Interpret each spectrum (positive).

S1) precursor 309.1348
96.081;6 "C6H10N+"
122.084;4
149.071;6 "C8H9N2O+"
159.055;36 "C9H7N2O+"
161.071;4 "C9H9N2O+"
177.066;26 "C9H9N2O2+"
196.094;6
205.061;21
215.081;16 "C12H11N2O2+"
264.113;24 "C16H14N3O+"
266.129;5 "C16H16N3O+"
282.124;15 "C16H16N3O2+"
291.124;38 "C17H15N4O+"
309.135;100 "precursor"
Assignment: C17H17N4O2+; most likely C17H16N4O2 as [M+H]+. No structure assigned. RT 2.1 min.

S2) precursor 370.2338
70.066;12 "C4H8N+"
86.097;17 "C5H12N+"
98.060;100 "C5H8NO+"
126.055;94 "C6H8NO2+"
132.102;4 "C6H14NO2+"
211.144;86 "C11H19N2O2+"
239.139;33 "C12H19N2O3+"
352.222;5
Assignment: Tentative composition C18H32N3O5+. Class: Carboxylic acids and derivatives. RT 2.1 min.

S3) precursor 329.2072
68.050;37 "C4H6N+"
69.071;11 "C5H9+"
70.066;6 "C4H8N+"
83.086;6 "C6H11+"
86.097;29 "C5H12N+"
98.985;4
120.081;6 "C8H10N+"
124.112;21 "C8H14N+"
126.128;9 "C8H16N+"
132.102;13 "C6H14NO2+"
152.107;5 "C9H14NO+"
170.118;100 "C9H16NO2+"
216.123;4
329.206;38 "precursor"
Assignment: C16H29N2O5+; most likely C16H28N2O5 as [M+H]+. No structure assigned. Class: Carboxylic acids and derivatives. RT 2.1 min.

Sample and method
Species: Pseudomonas aeruginosa
MS platform: Q Exactive Focus
Preparation in this study: UHPLC-HRMS on a Q Exactive Focus in positive ionisation mode.
Genotype: wild type
Method: UHPLC-HRMS Q Exactive Focus positive mode
Strain: PA14
Title: PA M1 PA14 dataset workshop material
